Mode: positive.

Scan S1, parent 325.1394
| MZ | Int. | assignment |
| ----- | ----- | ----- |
| 99.0443 | 13 | C5H7O2+ |
| 183.0653 | 19 | C9H11O4+ |
| 265.1176 | 12 | C13H17N2O4+ (loss of C2H4O2) |
| 279.1339 | 21 | C14H19N2O4+ (loss of CH2O2) |
| 280.1173 | 14 | C14H18NO5+ (loss of CH3NO) |
| 293.1141 | 29 | C14H17N2O5+ (loss of CH4O) |
| 307.1287 | 52 | C15H19N2O5+ (loss of H2O) |
| 307.1682 | 16 |  |
| 308.1115 | 31 |  |
| 325.1399 | 100 | C15H21N2O6+ (precursor) |
Call: Ion formula C15H21N2O6+; adduct and structure open. tR 2.9 min.

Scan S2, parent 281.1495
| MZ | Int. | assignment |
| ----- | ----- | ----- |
| 136.0622 | 2 |  |
| 147.0918 | 23 | C9H11N2+ |
| 192.1021 | 2 | C11H14NO2+ (loss of C3H7NO2) |
| 245.1277 | 2 | C14H17N2O2+ (loss of 2 H2O) |
| 249.0923 | 2 |  |
| 249.1235 | 3 | C13H17N2O3+ (loss of CH4O) |
| 263.1042 | 3 |  |
| 263.1389 | 11 | C14H19N2O3+ (loss of H2O) |
| 264.1230 | 2 | C14H18NO4+ (loss of NH3) |
| 281.1497 | 100 | C14H21N2O4+ (precursor) |
Call: Ion formula C14H21N2O4+; adduct and structure open. tR 2.9 min.

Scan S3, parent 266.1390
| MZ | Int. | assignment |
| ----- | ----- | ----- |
| 188.1067 | 5 | C12H14NO+ (loss of C2H6O3) |
| 194.1178 | 5 | C11H16NO2+ (loss of C3H4O2) |
| 216.1021 | 4 | C13H14NO2+ (loss of CH6O2) |
| 220.1337 | 8 | C13H18NO2+ (loss of CH2O2) |
| 230.1176 | 11 | C14H16NO2+ (loss of 2 H2O) |
| 234.1124 | 10 | C13H16NO3+ (loss of CH4O) |
| 248.0910 | 10 |  |
| 248.1275 | 59 | C14H18NO3+ (loss of H2O) |
| 248.1480 | 9 |  |
| 266.1391 | 100 | C14H20NO4+ (precursor) |
Call: Ion formula C14H20NO4+; adduct and structure open. tR 3.0 min.

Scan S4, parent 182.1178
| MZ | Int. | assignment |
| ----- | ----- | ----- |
| 140.0709 | 3 |  |
| 164.1072 | 100 | C10H14NO+ (loss of H2O) |
| 182.1176 | 51 | C10H16NO2+ (precursor) |
Call: Likely formula C10H15NO2 ([M+H]+, ion C10H16NO2+). tR 3.1 min.

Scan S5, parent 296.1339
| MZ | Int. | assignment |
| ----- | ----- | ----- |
| 127.0391 | 11 | C6H7O3+ |
| 139.0391 | 34 | C7H7O3+ |
| 141.0547 | 13 | C7H9O3+ |
| 169.0497 | 46 | C8H9O4+ |
| 197.0446 | 26 | C9H9O5+ (loss of C2H13NO3) |
| 215.0552 | 100 | C9H11O6+ (loss of C2H11NO2) |
| 229.0709 | 39 | C10H13O6+ (loss of CH9NO2) |
| 247.0815 | 14 | C10H15O7+ (loss of CH7NO) |
| 251.1476 | 7 |  |
| 278.1025 | 7 |  |
Call: Likely formula C11H18O8 ([M+NH4]+, ion C11H22NO8+). tR 3.2 min.

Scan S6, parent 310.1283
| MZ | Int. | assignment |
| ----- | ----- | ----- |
| 88.0394 | 16 | C3H6NO2+ |
| 222.0760 | 16 | C11H12NO4+ (loss of C4H8O2) |
| 246.1126 | 18 | C14H16NO3+ (loss of CH2O2 + H2O) |
| 248.1280 | 27 | C14H18NO3+ (loss of CH2O3) |
| 250.1437 | 12 |  |
| 264.1238 | 12 | C14H18NO4+ (loss of CH2O2) |
| 274.1077 | 35 | C15H16NO4+ (loss of 2 H2O) |
| 278.1030 | 19 | C14H16NO5+ (loss of CH4O) |
| 292.1183 | 50 | C15H18NO5+ (loss of H2O) |
| 310.1288 | 100 | C15H20NO6+ (precursor) |
Call: Ion formula C15H20NO6+; adduct and structure open. tR 3.3 min.

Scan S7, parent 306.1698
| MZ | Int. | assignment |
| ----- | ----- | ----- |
| 110.0601 | 6 | C6H8NO+ |
| 115.0391 | 27 | C5H7O3+ |
| 124.0758 | 6 | C7H10NO+ |
| 125.0598 | 7 | C7H9O2+ |
| 127.0392 | 6 | C6H7O3+ |
| 142.0864 | 33 | C7H12NO2+ |
| 160.0971 | 7 | C7H14NO3+ |
| 256.1180 | 19 |  |
| 274.1275 | 9 |  |
| 306.1705 | 100 | C17H24NO4+ (precursor) |
Call: Ion formula C17H24NO4+; adduct and structure open. tR 3.2 min.

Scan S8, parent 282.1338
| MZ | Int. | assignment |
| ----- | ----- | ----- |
| 127.0390 | 15 | C6H7O3+ |
| 169.0497 | 22 | C8H9O4+ |
| 197.0445 | 61 | C9H9O5+ (loss of C5H11N) |
| 201.0394 | 23 |  |
| 204.1018 | 19 | C12H14NO2+ (loss of C2H6O3) |
| 215.0552 | 16 |  |
| 236.1281 | 14 | C13H18NO3+ (loss of CH2O2) |
| 264.0874 | 17 |  |
| 264.1233 | 86 | C14H18NO4+ (loss of H2O) |
| 282.1349 | 100 | C14H20NO5+ (precursor) |
Call: Ion formula C14H20NO5+; adduct and structure open. tR 3.0 min.

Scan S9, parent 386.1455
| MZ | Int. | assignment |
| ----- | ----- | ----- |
| 87.0442 | 32 | C4H7O2+ |
| 287.0914 | 37 | C16H15O5+ (loss of CH9NO4) |
| 287.1273 | 30 |  |
| 305.1024 | 64 | C16H17O6+ (loss of CH7NO3) |
| 323.1137 | 49 | C16H19O7+ (loss of CH5NO2) |
| 333.0968 | 57 | C17H17O7+ (loss of 2 H2O + NH3) |
| 333.1338 | 49 |  |
| 351.1081 | 100 | C17H19O8+ (loss of H2O + NH3) |
| 351.1447 | 50 |  |
| 369.1202 | 84 |  |
Call: Ion formula C17H24NO9+; adduct and structure open. tR 3.2 min.

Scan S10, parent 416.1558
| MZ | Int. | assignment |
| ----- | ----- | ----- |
| 99.0443 | 28 | C5H7O2+ |
| 144.0658 | 33 |  |
| 169.0496 | 34 | C8H9O4+ |
| 317.1022 | 35 | C17H17O6+ (loss of CH9NO4) |
| 335.1125 | 54 | C17H19O7+ (loss of CH7NO3) |
| 353.1248 | 41 | C17H21O8+ (loss of CH5NO2) |
| 363.1075 | 62 | C18H19O8+ (loss of 2 H2O + NH3) |
| 381.1178 | 98 | C18H21O9+ (loss of H2O + NH3) |
| 399.1271 | 44 |  |
| 416.1544 | 100 | C18H26NO10+ (precursor) |
Call: Ion formula C18H26NO10+; adduct and structure open. tR 3.1 min.

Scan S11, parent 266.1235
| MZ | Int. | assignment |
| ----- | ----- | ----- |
| 111.0442 | 17 | C6H7O2+ |
| 125.0235 | 4 |  |
| 139.0391 | 100 | C7H7O3+ |
| 167.0341 | 5 | C8H7O4+ (loss of C2H13NO3) |
| 185.0448 | 6 | C8H9O5+ (loss of C2H11NO2) |
| 199.0603 | 49 | C9H11O5+ (loss of CH9NO2) |
| 234.1125 | 4 |  |
| 248.1282 | 15 |  |
Call: Likely formula C10H16O7 ([M+NH4]+, ion C10H20NO7+). tR 3.4 min.

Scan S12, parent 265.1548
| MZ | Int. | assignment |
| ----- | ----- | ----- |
| 120.0809 | 11 | C8H10N+ |
| 203.1190 | 2 | C12H15N2O+ (loss of C2H6O2) |
| 219.1143 | 2 |  |
| 219.1500 | 12 | C13H19N2O+ (loss of CH2O2) |
| 229.1354 | 2 |  |
| 233.0930 | 2 |  |
| 233.1285 | 3 | C13H17N2O2+ (loss of CH4O) |
| 247.1103 | 9 |  |
| 247.1443 | 46 | C14H19N2O2+ (loss of H2O) |
| 265.1556 | 100 | C14H21N2O3+ (precursor) |
Call: Ion formula C14H21N2O3+; adduct and structure open. tR 3.0 min.

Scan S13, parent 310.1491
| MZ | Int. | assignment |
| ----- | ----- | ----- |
| 81.0337 | 22 | C5H5O+ |
| 97.0286 | 74 | C5H5O2+ |
| 109.0286 | 38 | C6H5O2+ |
| 111.0442 | 22 | C6H7O2+ |
| 113.0598 | 20 | C6H9O2+ |
| 127.0391 | 100 | C6H7O3+ |
| 141.0548 | 47 | C7H9O3+ |
| 201.0759 | 52 | C9H13O5+ |
| 233.1024 | 51 | C10H17O6+ (loss of C2H7NO2) |
| 292.1191 | 22 |  |
Call: Likely formula C12H20O8 ([M+NH4]+, ion C12H24NO8+). tR 2.9 min.

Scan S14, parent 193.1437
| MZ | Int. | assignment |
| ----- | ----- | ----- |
| 91.0546 | 13 | C7H7+ |
| 105.0701 | 26 | C8H9+ (loss of CH12O4) |
| 117.0912 | 100 | C6H13O2+ (loss of C3H8O2) |
| 119.0857 | 21 |  |
| 133.0652 | 18 |  |
| 133.1014 | 12 |  |
| 147.0807 | 22 |  |
| 147.1170 | 13 |  |
| 151.0869 | 17 |  |
| 161.0713 | 23 |  |
Call: Likely formula C9H20O4 ([M+H]+, ion C9H21O4+). tR 3.4 min.

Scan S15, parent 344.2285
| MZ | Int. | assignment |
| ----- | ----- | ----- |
| 89.0598 | 100 | C4H9O2+ (piece *CCOCCO) |
| 133.0860 | 73 | C6H13O3+ (piece *CCOCCOCCO) |
| 177.1123 | 19 | C8H17O4+ (piece *CCOCCOCCOCCO) |
| 239.1490 | 3 |  |
| 283.1750 | 3 |  |
| 327.2014 | 34 | C14H31O8+ (loss of NH3) |
Call: heptaethylene glycol, OCCOCCOCCOCCOCCOCCOCCO; C14H30O8, [M+NH4]+. No standard was run. Likely class: Organooxygen compounds. tR 3.3 min.
Candidates for C14H30O8 [M+NH4]+, with the chance of each: heptaethylene glycol, OCCOCCOCCOCCOCCOCCOCCO: 96% | something else: 4%

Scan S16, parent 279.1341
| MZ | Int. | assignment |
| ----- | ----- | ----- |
| 95.0493 | 8 | C6H7O+ |
| 149.0238 | 4 | C8H5O3+ |
| 174.0791 | 3 |  |
| 201.1032 | 3 | C12H13N2O+ (loss of C2H6O3) |
| 229.0975 | 7 | C13H13N2O2+ (loss of CH6O2) |
| 233.1317 | 4 |  |
| 247.1082 | 7 | C13H15N2O3+ (loss of CH4O) |
| 261.1238 | 33 | C14H17N2O3+ (loss of H2O) |
| 262.1084 | 3 | C14H16NO4+ (loss of NH3) |
| 279.1346 | 100 | C14H19N2O4+ (precursor) |
Call: Ion formula C14H19N2O4+; adduct and structure open. tR 3.0 min.

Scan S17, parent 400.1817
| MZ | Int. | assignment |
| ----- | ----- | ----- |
| 85.0286 | 12 | C4H5O2+ |
| 87.0442 | 8 | C4H7O2+ |
| 99.0442 | 11 | C5H7O2+ |
| 111.0442 | 10 | C6H7O2+ |
| 127.0391 | 12 | C6H7O3+ |
| 141.0547 | 8 | C7H9O3+ |
| 155.0341 | 23 | C7H7O4+ |
| 169.0498 | 100 | C8H9O4+ |
| 187.0604 | 13 | C8H11O5+ |
| 205.0708 | 12 | C8H13O6+ |
Call: Likely formula C15H26O11 ([M+NH4]+, ion C15H30NO11+). Likely class: Organooxygen compounds. tR 2.9 min.

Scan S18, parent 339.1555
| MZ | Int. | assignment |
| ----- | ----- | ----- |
| 261.1245 | 11 | C14H17N2O3+ (loss of C2H6O3) |
| 289.1176 | 9 | C15H17N2O4+ (loss of CH6O2) |
| 293.1149 | 7 |  |
| 293.1463 | 7 |  |
| 303.1303 | 10 |  |
| 307.1292 | 18 | C15H19N2O5+ (loss of CH4O) |
| 321.1060 | 11 |  |
| 321.1443 | 36 | C16H21N2O5+ (loss of H2O) |
| 322.1310 | 12 |  |
| 339.1559 | 100 | C16H23N2O6+ (precursor) |
Call: Ion formula C16H23N2O6+; adduct and structure open. tR 3.2 min.
Candidates for C16H22N2O6 [M+H]+, with the chance of each: Pyriferine b, C=C1CCC(OC)C(=O)C1=C(O)C1(C)NC(=O)CCC(N)C(=O)O1: 11% | something else: 89%

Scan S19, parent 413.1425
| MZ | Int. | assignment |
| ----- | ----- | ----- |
| 120.0657 | 14 | C4H10NO3+ |
| 136.0620 | 100 | C5H6N5+ |
| 162.0413 | 85 | C6H4N5O+ |
| 281.0993 | 60 | C10H13N6O4+ |
| 378.1212 | 3 |  |
| 395.1429 | 4 |  |
Call: Level 3: C15H20N6O8 | [M+H]+ | N6-Threonylcarbamoyladenosine or isomer | CC(O)C(NC(=O)Nc1ncnc2c1ncn2C1OC(CO)C(O)C1O)C(=O)O. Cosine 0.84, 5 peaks. tR 3.0 min.

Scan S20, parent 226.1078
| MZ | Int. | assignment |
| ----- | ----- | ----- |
| 81.0701 | 6 | C6H9+ |
| 109.0650 | 4 | C7H9O+ |
| 127.0866 | 10 |  |
| 137.0599 | 84 | C8H9O2+ (loss of C3H7NO2) |
| 153.1388 | 11 |  |
| 180.1014 | 7 | C10H14NO2+ (loss of CH2O2) |
| 194.0449 | 5 |  |
| 208.0972 | 86 | C11H14NO3+ (loss of H2O) |
| 209.0811 | 12 | C11H13O4+ (loss of NH3) |
| 226.1077 | 100 | C11H16NO4+ (precursor) |
Call: Ion formula C11H16NO4+; adduct and structure open. tR 3.1 min.

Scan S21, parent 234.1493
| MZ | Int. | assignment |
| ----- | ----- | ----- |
| 100.0758 | 6 | C5H10NO+ |
| 110.0601 | 15 | C6H8NO+ |
| 111.0442 | 6 | C6H7O2+ |
| 125.0598 | 12 | C7H9O2+ |
| 128.0707 | 10 | C6H10NO2+ |
| 142.0864 | 22 | C7H12NO2+ (loss of C7H8) |
| 152.0707 | 20 | C8H10NO2+ (loss of C6H10) |
| 170.0814 | 10 |  |
| 184.0970 | 8 |  |
| 234.1490 | 100 | C14H20NO2+ (precursor) |
Call: Ion formula C14H20NO2+; adduct and structure open. tR 3.0 min.

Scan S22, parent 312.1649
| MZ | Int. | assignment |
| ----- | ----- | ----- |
| 93.0336 | 40 | C6H5O+ |
| 121.0285 | 37 | C7H5O2+ |
| 139.0391 | 92 | C7H7O3+ |
| 153.0548 | 62 | C8H9O3+ |
| 171.0654 | 72 | C8H11O4+ |
| 181.0496 | 47 | C9H9O4+ |
| 195.0654 | 37 | C10H11O4+ |
| 213.0760 | 100 | C10H13O5+ (loss of C2H13NO3) |
| 231.0864 | 91 | C10H15O6+ (loss of C2H11NO2) |
| 245.1021 | 81 | C11H17O6+ (loss of CH9NO2) |
Call: Likely formula C12H22O8 ([M+NH4]+, ion C12H26NO8+). tR 3.1 min.

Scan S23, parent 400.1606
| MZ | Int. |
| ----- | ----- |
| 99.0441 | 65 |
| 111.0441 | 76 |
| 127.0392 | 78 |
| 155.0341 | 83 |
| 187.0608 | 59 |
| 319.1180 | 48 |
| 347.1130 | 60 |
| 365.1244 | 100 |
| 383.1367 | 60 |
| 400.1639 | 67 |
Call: Unassigned. tR 3.3 min.

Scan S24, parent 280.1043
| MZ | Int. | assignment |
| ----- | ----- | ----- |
| 113.0235 | 11 | C5H5O3+ |
| 136.0620 | 36 | C5H6N5+ |
| 147.0918 | 9 | C9H11N2+ |
| 148.0955 | 14 |  |
| 188.0569 | 100 | C8H6N5O+ (loss of C3H8O3) |
| 206.0674 | 15 | C8H8N5O2+ (loss of C3H6O2) |
| 220.0828 | 39 | C9H10N5O2+ (loss of C2H4O2) |
| 248.0745 | 11 |  |
| 262.1064 | 21 |  |
| 280.1035 | 80 | C11H14N5O4+ (precursor) |
Call: Likely formula C11H13N5O4 ([M+H]+, ion C11H14N5O4+). tR 3.2 min.
Candidates for C11H13N5O4 [M+H]+, with the chance of each: COC(=O)CC(Nc1ncnc2nc[nH]c12)C(=O)OC (in silico): 17% | something else: 83%

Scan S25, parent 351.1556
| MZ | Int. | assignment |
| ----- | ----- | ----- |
| 111.0440 | 4 | C6H7O2+ |
| 260.1150 | 4 | C14H16N2O3+• |
| 291.1333 | 4 | C15H19N2O4+ (loss of C2H4O2) |
| 301.1186 | 9 | C16H17N2O4+ (loss of CH6O2) |
| 305.1486 | 5 |  |
| 315.1336 | 6 | C17H19N2O4+ (loss of 2 H2O) |
| 319.1284 | 12 | C16H19N2O5+ (loss of CH4O) |
| 333.1061 | 4 |  |
| 333.1443 | 29 | C17H21N2O5+ (loss of H2O) |
| 351.1558 | 100 | C17H23N2O6+ (precursor) |
Call: Tentative composition C17H23N2O6+. tR 3.1 min.

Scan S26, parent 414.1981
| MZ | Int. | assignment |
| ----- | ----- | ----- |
| 83.0493 | 8 | C5H7O+ |
| 99.0442 | 22 | C5H7O2+ |
| 111.0442 | 15 | C6H7O2+ |
| 127.0391 | 19 | C6H7O3+ |
| 141.0547 | 12 | C7H9O3+ |
| 145.0497 | 11 | C6H9O4+ |
| 155.0341 | 26 | C7H7O4+ |
| 169.0497 | 100 | C8H9O4+ |
| 173.0447 | 15 | C7H9O5+ |
| 187.0603 | 19 | C8H11O5+ |
Call: Likely formula C16H28O11 ([M+NH4]+, ion C16H32NO11+). tR 3.1 min.

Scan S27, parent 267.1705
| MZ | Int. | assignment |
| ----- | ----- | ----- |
| 87.0442 | 4 |  |
| 89.0598 | 20 |  |
| 117.0547 | 100 | C5H9O3+ |
| 133.0860 | 12 |  |
| 140.0424 | 4 |  |
| 161.0813 | 3 |  |
| 231.1494 | 8 | C14H19N2O+ (loss of 2 H2O) |
| 249.1594 | 6 | C14H21N2O2+ (loss of H2O) |
| 267.1700 | 23 | C14H23N2O3+ (precursor) |
Call: Formula only (level 4): ion C14H23N2O3+; adduct uncertain. tR 3.4 min.

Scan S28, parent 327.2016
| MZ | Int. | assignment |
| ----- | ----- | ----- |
| 87.0442 | 3 |  |
| 89.0598 | 100 | C4H9O2+ |
| 133.0861 | 57 | C6H13O3+ |
| 177.1124 | 11 | C8H17O4+ |
| 327.1994 | 12 | C14H31O8+ (precursor) |
Call: Ion formula C14H31O8+; adduct and structure open. tR 3.3 min.

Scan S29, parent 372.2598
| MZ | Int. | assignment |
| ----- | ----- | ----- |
| 89.0599 | 100 | C4H9O2+ |
| 133.0861 | 93 | C6H13O3+ |
| 177.1124 | 27 | C8H17O4+ |
| 221.1386 | 4 |  |
| 239.1493 | 5 | C10H23O6+ |
| 283.1751 | 5 | C12H27O7+ (loss of C4H11NO) |
| 319.1178 | 5 |  |
| 327.2015 | 74 | C14H31O8+ (loss of C2H7N) |
| 337.0919 | 4 |  |
| 337.1290 | 6 |  |
Call: Likely formula C16H34O8 ([M+NH4]+, ion C16H38NO8+). tR 3.3 min.
Candidates for C16H34O8 [M+NH4]+, with the chance of each: CCOCCOCCOCCOCCOCCOCCOCCO: 20% | something else: 80%

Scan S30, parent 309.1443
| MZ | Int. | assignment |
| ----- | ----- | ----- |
| 113.0598 | 7 | C6H9O2+ |
| 135.0476 | 20 |  |
| 246.1127 | 7 | C14H16NO3+ (loss of CH5NO2) |
| 249.1258 | 6 |  |
| 263.1382 | 10 |  |
| 277.1186 | 14 | C14H17N2O4+ (loss of CH4O) |
| 291.1337 | 30 | C15H19N2O4+ (loss of H2O) |
| 291.1710 | 8 |  |
| 292.1160 | 12 |  |
| 309.1445 | 100 | C15H21N2O5+ (precursor) |
Call: Ion formula C15H21N2O5+; adduct and structure open. tR 3.2 min.

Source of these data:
Study organism: Coral reef
Setting: coral reef, Mo'orea (mesocosm incubation)
Material: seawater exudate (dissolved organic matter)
Project: IIN - Coral Reef Metabolites Moorea
Accession: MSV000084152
